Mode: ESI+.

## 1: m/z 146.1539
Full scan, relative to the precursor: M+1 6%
146.1540 100.0 "C8H20NO+ precursor"
129.1519 3.6
128.1435 5.6 "C8H18N+"
128.1073 2.3
104.1075 47.5 "C5H14NO+"
100.1127 32.7 "C6H14N+"
92.1049 2.9
86.0971 55.7 "C5H12N+"
62.0609 3.3 "C2H8NO+"
58.0661 19.3 "C3H8N+"
Interpretation: Ion C8H20NO+, likely [M+H]+ of C8H19NO; structure open. Class: Organonitrogen compounds. Observed at 2.9 min. CE 30.
Candidates for C8H19NO [M+H]+, with the chance of each: N-ethyl-N-propylpropan-1-amine oxide, CCC[N+]([O-])(CC)CCC, p=0.31 | CCCC[N+](C)([O-])CCC (in silico), p=0.06 | none of these, p=0.63

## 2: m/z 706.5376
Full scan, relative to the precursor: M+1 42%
184.0735 100.0 "C5H15NO4P+"
125.0002 3.5
86.0972 8.1 "C5H12N+"
Interpretation: Lipid: PC 30:0 (C38H76NO8P, [M+H]+). Observed at 2.8 min. CE 30.

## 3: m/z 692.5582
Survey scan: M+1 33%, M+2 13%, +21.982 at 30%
551.4995 6.3
461.3669 3.2
337.6825 3.4
184.0734 100.0 "C5H15NO4P+"
92.1033 3.7
86.0973 5.9 "C5H12N+"
Interpretation: [M+H]+ of PC O-30:0, C38H78NO7P (rule-based lipid annotation). Sum composition; the individual chains are not resolved. Observed at 2.9 min. CE 30.

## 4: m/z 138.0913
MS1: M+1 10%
138.0915 100.0 "C8H12NO+ precursor"
110.0963 1.0 "C7H12N+"
109.8609 0.5
105.0958 0.6
96.0814 1.1 "C6H10N+"
93.0705 0.7 "C7H9+"
Interpretation: Composition C8H12NO+; not identified further. Observed at 2.9 min. CE 30.
Candidates for C8H11NO [M+H]+, with the chance of each: 1,3,3a,4,5,6-hexahydroindol-2-one, O=C1CC2CCCC=C2N1, p=0.07 | 6-prop-2-enyl-3,4-dihydro-1H-pyridin-2-one, C=CCC1=CCCC(=O)N1, p=0.04 | 1,3,4,4a,5,6-hexahydrocyclopenta[b]pyridin-2-one, O=C1CCC2CCC=C2N1, p=0.03 | none of these, p=0.86

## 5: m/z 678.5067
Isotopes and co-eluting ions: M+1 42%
601.3220 6.8
509.4377 7.7
396.8869 7.0
184.0735 100.0 "C5H15NO4P+"
100.9350 6.5
86.0965 6.4 "C5H12N+"
Interpretation: PC 28:0, C36H72NO8P, [M+H]+; phosphatidylcholine by its class-specific fragments. Observed at 2.8 min. CE 30.

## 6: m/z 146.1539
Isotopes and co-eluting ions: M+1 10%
146.1540 100.0 "C8H20NO+ precursor"
129.1514 2.0
128.1436 4.5 "C8H18N+"
104.1075 52.3 "C5H14NO+"
100.1126 34.0 "C6H14N+"
86.0971 48.8 "C5H12N+"
72.0816 1.8
62.0608 2.9 "C2H8NO+"
58.0661 20.1 "C3H8N+"
Interpretation: Ion C8H20NO+, likely [M+H]+ of C8H19NO; structure open. Class: Organonitrogen compounds. Observed at 2.8 min. CE 30.
Candidates for C8H19NO [M+H]+, with the chance of each: N-ethyl-N-propylpropan-1-amine oxide, CCC[N+]([O-])(CC)CCC, p=0.31 | CCCC[N+](C)([O-])CCC (in silico), p=0.06 | none of these, p=0.63

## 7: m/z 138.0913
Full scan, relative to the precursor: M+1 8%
138.0915 100.0 "C8H12NO+ precursor"
120.0807 1.1 "C8H10N+"
110.0971 1.1 "C7H12N+"
96.0812 1.2 "C6H10N+"
92.1049 0.6
Interpretation: Composition C8H12NO+; not identified further. Observed at 2.8 min. CE 30.

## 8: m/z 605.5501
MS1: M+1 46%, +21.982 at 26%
605.5510 100.0 "C39H73O4+ precursor"
109.1015 31.2 "C8H13+"
97.1015 43.3 "C7H13+"
95.0861 69.3 "C7H11+"
85.1019 47.8 "C6H13+"
83.0861 66.6 "C6H11+"
81.0707 56.0 "C6H9+"
71.0863 73.2 "C5H11+"
69.0707 49.8 "C5H9+"
57.0708 74.8 "C4H9+"
Interpretation: Tentative composition C39H73O4+. Class: Glycerolipids. Observed at 2.8 min. CE 30.

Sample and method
Source: Homo sapiens
MS platform: Thermo Q Exactive Orbitrap
Strain: A375
Material: melanoma cells
Method: positive ion mode, C18 reversed phase
Extract: methanol
This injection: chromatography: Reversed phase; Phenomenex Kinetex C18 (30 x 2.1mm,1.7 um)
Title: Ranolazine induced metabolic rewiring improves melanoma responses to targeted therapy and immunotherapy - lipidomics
